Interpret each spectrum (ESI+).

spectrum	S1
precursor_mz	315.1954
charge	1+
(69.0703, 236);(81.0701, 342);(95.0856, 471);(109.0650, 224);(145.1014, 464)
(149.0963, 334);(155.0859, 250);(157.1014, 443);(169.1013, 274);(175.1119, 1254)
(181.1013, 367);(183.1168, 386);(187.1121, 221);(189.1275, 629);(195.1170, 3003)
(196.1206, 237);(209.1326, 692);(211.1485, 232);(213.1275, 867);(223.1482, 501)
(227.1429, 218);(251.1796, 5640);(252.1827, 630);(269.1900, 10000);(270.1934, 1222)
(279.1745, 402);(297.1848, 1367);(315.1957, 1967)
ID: Ion formula C20H27O3+; adduct and structure open. tR 262 s.
Annotated peaks: m/z 315.1957 precursor; m/z 297.1848 C20H25O2+ loss of H2O; m/z 279.1745 C20H23O+ loss of 2 H2O; m/z 269.1900 C19H25O+ loss of CH2O2; m/z 251.1796 C19H23+ loss of CH2O2 + H2O; m/z 223.1482 C17H19+ loss of C3H8O3; m/z 213.1275 C15H17O+; m/z 209.1326 C16H17+; m/z 195.1170 C15H15+; m/z 189.1275 C13H17O+; m/z 175.1119 C12H15O+; m/z 157.1014 C12H13+; m/z 145.1014 C11H13+; m/z 95.0856 C7H11+

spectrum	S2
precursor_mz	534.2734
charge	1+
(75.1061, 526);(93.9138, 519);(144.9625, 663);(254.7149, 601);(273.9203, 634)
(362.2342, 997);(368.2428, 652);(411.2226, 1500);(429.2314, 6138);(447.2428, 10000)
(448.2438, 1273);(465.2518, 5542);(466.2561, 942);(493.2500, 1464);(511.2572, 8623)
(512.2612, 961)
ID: Unassigned. tR 271 s.

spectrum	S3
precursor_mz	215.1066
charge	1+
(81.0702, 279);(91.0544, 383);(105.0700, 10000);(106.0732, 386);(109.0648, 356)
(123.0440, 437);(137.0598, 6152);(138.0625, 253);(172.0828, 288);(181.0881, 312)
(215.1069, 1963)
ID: Ion formula C14H15O2+; adduct and structure open. tR 277 s.
Annotated peaks: m/z 215.1069 precursor; m/z 137.0598 C8H9O2+ loss of C6H6; m/z 123.0440 C7H7O2+ loss of C7H8; m/z 105.0700 C8H9+

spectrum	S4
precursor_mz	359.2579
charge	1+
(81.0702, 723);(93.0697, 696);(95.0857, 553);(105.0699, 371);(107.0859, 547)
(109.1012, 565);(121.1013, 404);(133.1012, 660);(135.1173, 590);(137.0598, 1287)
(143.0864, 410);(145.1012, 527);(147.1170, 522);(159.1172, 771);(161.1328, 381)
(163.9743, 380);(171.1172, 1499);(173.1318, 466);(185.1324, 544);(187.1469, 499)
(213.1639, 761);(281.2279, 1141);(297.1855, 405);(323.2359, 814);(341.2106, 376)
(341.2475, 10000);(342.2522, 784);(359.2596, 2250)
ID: Ion formula C23H35O3+; adduct and structure open. tR 273 s.
Annotated peaks: m/z 359.2596 precursor; m/z 341.2475 C23H33O2+ loss of H2O; m/z 323.2359 C23H31O+ loss of 2 H2O; m/z 297.1855 C20H25O2+ loss of C3H10O; m/z 213.1639 C16H21+; m/z 185.1324 C14H17+; m/z 173.1318 C13H17+; m/z 171.1172 C13H15+; m/z 159.1172 C12H15+; m/z 147.1170 C11H15+; m/z 145.1012 C11H13+; m/z 143.0864 C11H11+; m/z 137.0598 C8H9O2+; m/z 135.1173 C10H15+; m/z 133.1012 C10H13+; m/z 121.1013 C9H13+; m/z 109.1012 C8H13+; m/z 107.0859 C8H11+; m/z 95.0857 C7H11+; m/z 93.0697 C7H9+; m/z 81.0702 C6H9+

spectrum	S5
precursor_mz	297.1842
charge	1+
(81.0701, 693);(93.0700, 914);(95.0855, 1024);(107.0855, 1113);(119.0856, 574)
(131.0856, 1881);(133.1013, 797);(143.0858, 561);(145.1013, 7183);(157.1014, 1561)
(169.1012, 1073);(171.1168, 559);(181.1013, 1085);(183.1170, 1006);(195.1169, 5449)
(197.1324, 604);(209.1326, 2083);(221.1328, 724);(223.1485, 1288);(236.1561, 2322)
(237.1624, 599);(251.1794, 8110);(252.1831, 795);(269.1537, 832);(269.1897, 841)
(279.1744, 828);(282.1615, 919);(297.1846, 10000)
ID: Ion formula C20H25O2+; adduct and structure open. tR 277 s.
Annotated peaks: m/z 297.1846 precursor; m/z 282.1615 C19H22O2+•; m/z 279.1744 C20H23O+ loss of H2O; m/z 269.1897 C19H25O+ loss of CO; m/z 269.1537 C18H21O2+ loss of C2H4; m/z 251.1794 C19H23+ loss of CH2O2; m/z 236.1561 C18H20+•; m/z 223.1485 C17H19+ loss of C3H6O2; m/z 221.1328 C17H17+ loss of C3H8O2; m/z 209.1326 C16H17+ loss of C4H8O2; m/z 197.1324 C15H17+; m/z 195.1169 C15H15+; m/z 183.1170 C14H15+; m/z 181.1013 C14H13+; m/z 171.1168 C13H15+; m/z 169.1012 C13H13+; m/z 157.1014 C12H13+; m/z 145.1013 C11H13+; m/z 143.0858 C11H11+; m/z 133.1013 C10H13+; m/z 131.0856 C10H11+; m/z 119.0856 C9H11+; m/z 107.0855 C8H11+; m/z 95.0855 C7H11+; m/z 93.0700 C7H9+; m/z 81.0701 C6H9+

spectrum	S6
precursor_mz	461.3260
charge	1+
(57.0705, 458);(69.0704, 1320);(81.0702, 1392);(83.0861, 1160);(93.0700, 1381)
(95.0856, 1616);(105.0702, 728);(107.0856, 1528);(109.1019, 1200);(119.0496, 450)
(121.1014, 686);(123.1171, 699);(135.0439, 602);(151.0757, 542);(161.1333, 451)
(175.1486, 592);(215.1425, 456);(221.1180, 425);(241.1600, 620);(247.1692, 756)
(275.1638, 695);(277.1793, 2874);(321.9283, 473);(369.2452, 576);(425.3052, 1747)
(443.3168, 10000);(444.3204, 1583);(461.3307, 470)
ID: Ion formula C28H45O5+; adduct and structure open. tR 263 s.
Annotated peaks: m/z 461.3307 precursor; m/z 443.3168 C28H43O4+ loss of H2O; m/z 425.3052 C28H41O3+ loss of 2 H2O; m/z 277.1793 C17H25O3+; m/z 275.1638 C17H23O3+; m/z 247.1692 C16H23O2+; m/z 221.1180 C13H17O3+; m/z 215.1425 C15H19O+; m/z 175.1486 C13H19+; m/z 161.1333 C12H17+; m/z 151.0757 C9H11O2+; m/z 135.0439 C8H7O2+; m/z 123.1171 C9H15+; m/z 121.1014 C9H13+; m/z 119.0496 C8H7O+; m/z 109.1019 C8H13+; m/z 107.0856 C8H11+; m/z 105.0702 C8H9+; m/z 95.0856 C7H11+; m/z 93.0700 C7H9+; m/z 83.0861 C6H11+; m/z 81.0702 C6H9+; m/z 69.0704 C5H9+; m/z 57.0705 C4H9+

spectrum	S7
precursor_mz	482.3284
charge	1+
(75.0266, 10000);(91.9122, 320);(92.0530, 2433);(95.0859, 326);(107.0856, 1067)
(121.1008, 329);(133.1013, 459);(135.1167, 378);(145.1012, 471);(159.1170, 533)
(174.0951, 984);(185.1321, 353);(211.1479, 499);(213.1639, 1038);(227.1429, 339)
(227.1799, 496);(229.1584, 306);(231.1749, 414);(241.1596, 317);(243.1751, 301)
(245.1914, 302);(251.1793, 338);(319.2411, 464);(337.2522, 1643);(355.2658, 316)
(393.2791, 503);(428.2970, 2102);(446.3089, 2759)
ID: Likely formula C27H47NO4S ([M+H]+, ion C27H48NO4S+). Likely class: Steroids and steroid derivatives. tR 276 s.
Annotated peaks: m/z 446.3089 C27H44NO2S+ loss of 2 H2O; m/z 428.2970 C27H42NOS+ loss of 3 H2O; m/z 337.2522 C24H33O+; m/z 319.2411 C24H31+; m/z 231.1749 C16H23O+; m/z 227.1799 C17H23+; m/z 213.1639 C16H21+; m/z 211.1479 C16H19+; m/z 174.0951 C8H16NOS+; m/z 159.1170 C12H15+; m/z 145.1012 C11H13+; m/z 133.1013 C10H13+; m/z 107.0856 C8H11+; m/z 92.0530 C3H10NS+; m/z 75.0266 C3H7S+
Candidates for C27H47NO4S [M+H]+, with the chance of each: CSCCNC(=O)CCC(C)C1CCC2C3C(O)CC4CC(O)CCC4(C)C3CC(O)C12C: 0.45; CSCCNC(=O)CCC(C)C1CCC2C3C(O)C(O)C4CC(O)CCC4(C)C3CCC12C: 0.14; CSCCNC(=O)CCC(C)C1C(O)CC2C3C(O)CC4CC(O)CCC4(C)C3CCC21C (in silico): 0.03; not listed: 0.38

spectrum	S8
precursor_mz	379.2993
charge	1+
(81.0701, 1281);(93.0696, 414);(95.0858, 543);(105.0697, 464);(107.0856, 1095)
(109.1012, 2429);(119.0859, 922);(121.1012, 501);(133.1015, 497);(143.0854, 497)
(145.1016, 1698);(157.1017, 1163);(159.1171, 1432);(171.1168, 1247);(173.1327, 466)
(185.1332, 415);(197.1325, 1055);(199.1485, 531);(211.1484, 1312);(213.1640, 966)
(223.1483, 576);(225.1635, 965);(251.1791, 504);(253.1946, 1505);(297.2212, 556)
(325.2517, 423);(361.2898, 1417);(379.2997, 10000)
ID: Ion formula C27H39O+; adduct and structure open. tR 270 s.
Annotated peaks: m/z 379.2997 precursor; m/z 361.2898 C27H37+ loss of H2O; m/z 325.2517 C23H33O+ loss of C4H6; m/z 297.2212 C21H29O+ loss of C6H10; m/z 253.1946 C19H25+; m/z 251.1791 C19H23+; m/z 225.1635 C17H21+; m/z 223.1483 C17H19+; m/z 213.1640 C16H21+; m/z 211.1484 C16H19+; m/z 199.1485 C15H19+; m/z 197.1325 C15H17+; m/z 185.1332 C14H17+; m/z 173.1327 C13H17+; m/z 171.1168 C13H15+; m/z 159.1171 C12H15+; m/z 157.1017 C12H13+; m/z 145.1016 C11H13+; m/z 143.0854 C11H11+; m/z 133.1015 C10H13+; m/z 121.1012 C9H13+; m/z 119.0859 C9H11+; m/z 109.1012 C8H13+; m/z 107.0856 C8H11+; m/z 105.0697 C8H9+; m/z 95.0858 C7H11+; m/z 93.0696 C7H9+; m/z 81.0701 C6H9+

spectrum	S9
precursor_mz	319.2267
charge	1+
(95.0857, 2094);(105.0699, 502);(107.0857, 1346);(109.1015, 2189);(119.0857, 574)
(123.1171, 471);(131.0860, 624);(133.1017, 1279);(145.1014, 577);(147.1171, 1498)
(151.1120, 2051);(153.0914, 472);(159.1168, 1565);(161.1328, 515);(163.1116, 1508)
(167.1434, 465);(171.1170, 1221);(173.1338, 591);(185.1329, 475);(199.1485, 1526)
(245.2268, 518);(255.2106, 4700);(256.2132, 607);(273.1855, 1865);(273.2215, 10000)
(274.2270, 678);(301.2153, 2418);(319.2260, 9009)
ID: Ion formula C20H31O3+; adduct and structure open. tR 269 s.
Annotated peaks: m/z 319.2260 precursor; m/z 301.2153 C20H29O2+ loss of H2O; m/z 273.2215 C19H29O+ loss of CH2O2; m/z 273.1855 C18H25O2+ loss of C2H6O; m/z 255.2106 C19H27+ loss of CH2O2 + H2O; m/z 245.2268 C18H29+ loss of C2H2O3; m/z 199.1485 C15H19+; m/z 185.1329 C14H17+; m/z 171.1170 C13H15+; m/z 167.1434 C11H19O+; m/z 163.1116 C11H15O+; m/z 161.1328 C12H17+; m/z 159.1168 C12H15+; m/z 153.0914 C9H13O2+; m/z 151.1120 C10H15O+; m/z 147.1171 C11H15+; m/z 145.1014 C11H13+; m/z 133.1017 C10H13+; m/z 131.0860 C10H11+; m/z 123.1171 C9H15+; m/z 119.0857 C9H11+; m/z 109.1015 C8H13+; m/z 107.0857 C8H11+; m/z 105.0699 C8H9+; m/z 95.0857 C7H11+

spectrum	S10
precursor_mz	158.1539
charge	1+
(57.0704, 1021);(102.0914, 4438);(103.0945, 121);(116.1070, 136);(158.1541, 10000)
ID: Likely formula C9H19NO ([M+H]+, ion C9H20NO+). tR 276 s.
Annotated peaks: m/z 158.1541 precursor; m/z 102.0914 C5H12NO+ loss of C4H8; m/z 57.0704 C4H9+

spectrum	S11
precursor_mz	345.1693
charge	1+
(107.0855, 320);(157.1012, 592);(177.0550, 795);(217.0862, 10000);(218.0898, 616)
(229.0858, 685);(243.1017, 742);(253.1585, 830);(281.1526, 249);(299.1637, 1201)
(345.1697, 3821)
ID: Ion formula C20H25O5+; adduct and structure open. Likely class: Prenol lipids. tR 276 s.
Annotated peaks: m/z 345.1697 precursor; m/z 299.1637 C19H23O3+ loss of CH2O2; m/z 253.1585 C18H21O+ loss of C2H4O4; m/z 243.1017 C15H15O3+; m/z 229.0858 C14H13O3+; m/z 217.0862 C13H13O3+; m/z 177.0550 C10H9O3+; m/z 157.1012 C12H13+

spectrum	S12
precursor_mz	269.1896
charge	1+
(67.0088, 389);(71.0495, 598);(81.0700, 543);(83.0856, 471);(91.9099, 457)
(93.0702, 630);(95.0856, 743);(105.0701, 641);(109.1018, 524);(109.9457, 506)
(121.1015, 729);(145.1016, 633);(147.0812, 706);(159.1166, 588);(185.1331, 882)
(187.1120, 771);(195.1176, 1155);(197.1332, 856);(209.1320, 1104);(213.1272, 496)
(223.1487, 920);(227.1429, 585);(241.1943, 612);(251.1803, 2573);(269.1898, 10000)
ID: Ion formula C19H25O+; adduct and structure open. tR 271 s.
Annotated peaks: m/z 269.1898 precursor; m/z 251.1803 C19H23+ loss of H2O; m/z 241.1943 C18H25+ loss of CO; m/z 227.1429 C16H19O+ loss of C3H6; m/z 223.1487 C17H19+ loss of C2H6O; m/z 213.1272 C15H17O+ loss of C4H8; m/z 209.1320 C16H17+ loss of C3H8O; m/z 197.1332 C15H17+ loss of C4H8O; m/z 195.1176 C15H15+ loss of C4H10O; m/z 187.1120 C13H15O+ loss of C6H10; m/z 185.1331 C14H17+ loss of C5H8O; m/z 159.1166 C12H15+; m/z 147.0812 C10H11O+; m/z 145.1016 C11H13+; m/z 121.1015 C9H13+; m/z 109.1018 C8H13+; m/z 105.0701 C8H9+; m/z 95.0856 C7H11+; m/z 93.0702 C7H9+; m/z 83.0856 C6H11+; m/z 81.0700 C6H9+; m/z 71.0495 C4H7O+
Candidates for C19H26O2 [M+H-H2O]+, with the chance of each: CC12CCC3C(=CC=C4CC(O)CCC43C)C1CCC2=O: 0.10; CC1=CCCC2(C)C1CCC13C(=O)C4C(CC21)C4(C)C3O: 0.06; C=C1C(=O)C23CC1CCC2C1(C)CCCC(=C)C1CC3O (in silico): 0.05; C=C(C)C1CCC(C)=CCCC(C)=CC(O)CC#CC1=O: 0.03; not listed: 0.76

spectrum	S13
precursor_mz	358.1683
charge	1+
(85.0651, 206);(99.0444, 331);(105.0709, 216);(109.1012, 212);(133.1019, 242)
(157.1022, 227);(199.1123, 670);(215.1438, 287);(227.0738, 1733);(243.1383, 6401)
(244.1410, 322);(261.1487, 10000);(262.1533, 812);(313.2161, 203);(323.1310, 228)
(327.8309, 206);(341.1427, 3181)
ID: Likely formula C17H24O5S ([M+NH4]+, ion C17H28NO5S+). tR 267 s.
Annotated peaks: m/z 341.1427 C17H25O5S+ loss of NH3; m/z 261.1487 C16H21O3+ loss of CH7NO2S; m/z 243.1383 C16H19O2+; m/z 227.0738 C11H15O3S+; m/z 199.1123 C14H15O+

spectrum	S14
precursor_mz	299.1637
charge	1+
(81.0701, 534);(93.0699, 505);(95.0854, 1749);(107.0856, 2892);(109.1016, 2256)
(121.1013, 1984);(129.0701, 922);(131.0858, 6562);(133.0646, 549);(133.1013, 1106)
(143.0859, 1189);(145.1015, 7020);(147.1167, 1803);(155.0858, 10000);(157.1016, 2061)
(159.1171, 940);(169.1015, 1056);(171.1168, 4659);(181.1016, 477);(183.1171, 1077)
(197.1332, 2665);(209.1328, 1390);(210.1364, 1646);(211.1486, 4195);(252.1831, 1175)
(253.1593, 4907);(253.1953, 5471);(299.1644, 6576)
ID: Ion formula C19H23O3+; adduct and structure open. tR 267 s.
Annotated peaks: m/z 299.1644 precursor; m/z 253.1593 C18H21O+ loss of CH2O2; m/z 211.1486 C16H19+ loss of C3H4O3; m/z 209.1328 C16H17+ loss of C3H6O3; m/z 197.1332 C15H17+; m/z 183.1171 C14H15+; m/z 181.1016 C14H13+; m/z 171.1168 C13H15+; m/z 169.1015 C13H13+; m/z 159.1171 C12H15+; m/z 157.1016 C12H13+; m/z 155.0858 C12H11+; m/z 147.1167 C11H15+; m/z 145.1015 C11H13+; m/z 143.0859 C11H11+; m/z 133.1013 C10H13+; m/z 133.0646 C9H9O+; m/z 131.0858 C10H11+; m/z 129.0701 C10H9+; m/z 121.1013 C9H13+; m/z 109.1016 C8H13+; m/z 107.0856 C8H11+; m/z 95.0854 C7H11+; m/z 93.0699 C7H9+; m/z 81.0701 C6H9+

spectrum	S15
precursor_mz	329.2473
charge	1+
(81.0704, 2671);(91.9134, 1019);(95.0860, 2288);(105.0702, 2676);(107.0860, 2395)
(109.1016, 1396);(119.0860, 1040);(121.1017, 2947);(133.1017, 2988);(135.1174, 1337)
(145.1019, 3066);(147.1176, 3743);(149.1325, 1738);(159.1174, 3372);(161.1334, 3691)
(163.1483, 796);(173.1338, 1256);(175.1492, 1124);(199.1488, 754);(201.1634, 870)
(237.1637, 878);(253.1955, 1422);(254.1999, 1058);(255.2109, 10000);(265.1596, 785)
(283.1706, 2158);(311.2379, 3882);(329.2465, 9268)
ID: Ion formula C22H33O2+; adduct and structure open. May be an in-source fragment. tR 270 s.
Annotated peaks: m/z 329.2465 precursor; m/z 311.2379 C22H31O+ loss of H2O; m/z 255.2109 C19H27+ loss of C3H6O2; m/z 253.1955 C19H25+ loss of C3H8O2; m/z 201.1634 C15H21+; m/z 199.1488 C15H19+; m/z 175.1492 C13H19+; m/z 163.1483 C12H19+; m/z 161.1334 C12H17+; m/z 159.1174 C12H15+; m/z 149.1325 C11H17+; m/z 147.1176 C11H15+; m/z 145.1019 C11H13+; m/z 135.1174 C10H15+; m/z 133.1017 C10H13+; m/z 121.1017 C9H13+; m/z 119.0860 C9H11+; m/z 109.1016 C8H13+; m/z 107.0860 C8H11+; m/z 105.0702 C8H9+; m/z 95.0860 C7H11+; m/z 81.0704 C6H9+

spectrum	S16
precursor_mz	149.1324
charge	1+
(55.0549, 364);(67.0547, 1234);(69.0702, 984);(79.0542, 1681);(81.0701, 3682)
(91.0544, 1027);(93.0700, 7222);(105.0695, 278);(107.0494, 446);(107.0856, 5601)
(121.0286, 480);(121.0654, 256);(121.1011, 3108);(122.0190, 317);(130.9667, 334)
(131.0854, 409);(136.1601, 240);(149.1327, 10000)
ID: Ion formula C11H17+; adduct and structure open. tR 273 s.
Annotated peaks: m/z 149.1327 precursor; m/z 121.1011 C9H13+ loss of C2H4; m/z 107.0856 C8H11+ loss of C3H6; m/z 93.0700 C7H9+ loss of C4H8; m/z 91.0544 C7H7+ loss of C4H10; m/z 81.0701 C6H9+ loss of C5H8; m/z 79.0542 C6H7+ loss of C5H10; m/z 69.0702 C5H9+ loss of C6H8; m/z 67.0547 C5H7+ loss of C6H10; m/z 55.0549 C4H7+ loss of C7H10

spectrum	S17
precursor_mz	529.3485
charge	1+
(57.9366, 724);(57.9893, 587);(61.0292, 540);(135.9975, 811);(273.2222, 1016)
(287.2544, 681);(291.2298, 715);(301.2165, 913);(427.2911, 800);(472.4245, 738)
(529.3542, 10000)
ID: Unknown. tR 265 s.

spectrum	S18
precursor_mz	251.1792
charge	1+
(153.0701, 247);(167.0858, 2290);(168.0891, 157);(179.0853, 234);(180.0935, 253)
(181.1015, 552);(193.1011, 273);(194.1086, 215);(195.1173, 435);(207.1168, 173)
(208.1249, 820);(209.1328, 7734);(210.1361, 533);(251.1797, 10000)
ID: Ion formula C19H23+; adduct and structure open. tR 268 s.
Annotated peaks: m/z 251.1797 precursor; m/z 209.1328 C16H17+ loss of C3H6; m/z 208.1249 C16H16+•; m/z 195.1173 C15H15+ loss of C4H8; m/z 181.1015 C14H13+ loss of C5H10; m/z 167.0858 C13H11+ loss of C6H12

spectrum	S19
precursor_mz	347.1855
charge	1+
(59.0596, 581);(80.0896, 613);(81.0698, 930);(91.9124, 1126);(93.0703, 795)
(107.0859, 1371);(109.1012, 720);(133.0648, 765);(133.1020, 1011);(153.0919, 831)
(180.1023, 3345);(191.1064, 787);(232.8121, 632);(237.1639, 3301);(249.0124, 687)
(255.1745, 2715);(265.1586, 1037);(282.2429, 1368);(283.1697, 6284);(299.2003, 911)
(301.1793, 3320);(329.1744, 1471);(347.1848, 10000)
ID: Ion formula C20H27O5+; adduct and structure open. tR 264 s.
Annotated peaks: m/z 347.1848 precursor; m/z 329.1744 C20H25O4+ loss of H2O; m/z 301.1793 C19H25O3+ loss of CH2O2; m/z 283.1697 C19H23O2+ loss of CH2O2 + H2O; m/z 265.1586 C19H21O+ loss of CH6O4; m/z 255.1745 C18H23O+ loss of C2H4O4; m/z 237.1639 C18H21+; m/z 191.1064 C12H15O2+; m/z 153.0919 C9H13O2+; m/z 133.1020 C10H13+; m/z 133.0648 C9H9O+; m/z 109.1012 C8H13+; m/z 107.0859 C8H11+; m/z 93.0703 C7H9+; m/z 81.0698 C6H9+
Candidates for C20H26O5 [M+H]+, with the chance of each: Gibberellin A37, C=C1CC23CC1CCC2C12CCC(O)C(C)(C(=O)OC1)C2C3C(=O)O: 0.09; Macrocalin A, C=C1C(=O)C23CC1CCC2C12COC(O)C1C(C)(C)CCC2OC3=O: 0.04; 2beta-methyl-gibberellin A4, C=C1CC23CC1CCC2C12CC(C)C(O)C(C)(C(=O)O1)C2C3C(=O)O: 0.04; 1beta-methyl-gibberellin A4, C=C1CC23CC1CCC2C12OC(=O)C(C)(C(O)CC1C)C2C3C(=O)O: 0.03; not listed: 0.80

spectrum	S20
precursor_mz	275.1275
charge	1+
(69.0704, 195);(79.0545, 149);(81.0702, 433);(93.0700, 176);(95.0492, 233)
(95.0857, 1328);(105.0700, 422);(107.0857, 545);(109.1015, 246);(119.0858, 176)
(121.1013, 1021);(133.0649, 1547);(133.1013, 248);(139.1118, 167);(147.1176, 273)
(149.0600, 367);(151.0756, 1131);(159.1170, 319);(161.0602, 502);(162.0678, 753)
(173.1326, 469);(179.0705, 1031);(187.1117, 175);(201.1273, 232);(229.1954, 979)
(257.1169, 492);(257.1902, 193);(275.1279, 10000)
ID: Ion formula C16H19O4+; adduct and structure open. tR 265 s.
Annotated peaks: m/z 275.1279 precursor; m/z 257.1169 C16H17O3+ loss of H2O; m/z 201.1273 C14H17O+ loss of C2H2O3; m/z 187.1117 C13H15O+ loss of C3H4O3; m/z 179.0705 C10H11O3+ loss of C6H8O; m/z 173.1326 C13H17+; m/z 162.0678 C10H10O2+•; m/z 161.0602 C10H9O2+; m/z 159.1170 C12H15+; m/z 151.0756 C9H11O2+; m/z 149.0600 C9H9O2+; m/z 147.1176 C11H15+; m/z 139.1118 C9H15O+; m/z 133.1013 C10H13+; m/z 133.0649 C9H9O+; m/z 121.1013 C9H13+; m/z 119.0858 C9H11+; m/z 109.1015 C8H13+; m/z 107.0857 C8H11+; m/z 105.0700 C8H9+; m/z 95.0857 C7H11+; m/z 95.0492 C6H7O+; m/z 93.0700 C7H9+; m/z 81.0702 C6H9+; m/z 79.0545 C6H7+; m/z 69.0704 C5H9+

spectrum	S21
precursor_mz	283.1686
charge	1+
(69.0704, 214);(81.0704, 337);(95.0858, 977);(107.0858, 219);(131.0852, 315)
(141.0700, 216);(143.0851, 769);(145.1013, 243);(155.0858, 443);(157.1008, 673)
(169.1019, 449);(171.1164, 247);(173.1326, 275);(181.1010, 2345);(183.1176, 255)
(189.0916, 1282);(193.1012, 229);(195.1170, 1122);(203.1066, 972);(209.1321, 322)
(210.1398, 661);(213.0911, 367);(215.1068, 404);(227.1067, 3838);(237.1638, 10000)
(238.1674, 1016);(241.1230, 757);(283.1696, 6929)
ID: Ion formula C19H23O2+; adduct and structure open. tR 276 s.
Annotated peaks: m/z 283.1696 precursor; m/z 241.1230 C16H17O2+ loss of C3H6; m/z 237.1638 C18H21+ loss of CH2O2; m/z 227.1067 C15H15O2+ loss of C4H8; m/z 215.1068 C14H15O2+ loss of C5H8; m/z 203.1066 C13H15O2+ loss of C6H8; m/z 195.1170 C15H15+ loss of C4H8O2; m/z 189.0916 C12H13O2+ loss of C7H10; m/z 181.1010 C14H13+; m/z 169.1019 C13H13+; m/z 157.1008 C12H13+; m/z 155.0858 C12H11+; m/z 143.0851 C11H11+; m/z 95.0858 C7H11+

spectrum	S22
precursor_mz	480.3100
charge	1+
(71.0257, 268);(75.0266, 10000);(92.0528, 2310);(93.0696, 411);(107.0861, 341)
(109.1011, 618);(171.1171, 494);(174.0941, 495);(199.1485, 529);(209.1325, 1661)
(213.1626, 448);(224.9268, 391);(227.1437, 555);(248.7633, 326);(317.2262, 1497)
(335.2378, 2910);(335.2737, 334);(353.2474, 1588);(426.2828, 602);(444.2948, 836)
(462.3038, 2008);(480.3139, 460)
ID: Not annotated. tR 274 s.

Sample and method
Organism or sample type: Rattus norvegicus
Acquired on: Q Exactive
Preparation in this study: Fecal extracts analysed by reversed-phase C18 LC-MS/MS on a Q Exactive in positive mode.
Setting: normal light-dark cycle
Treatment: control diet
Material: feces
Data set: ONR Primary - Rat - fecal
MassIVE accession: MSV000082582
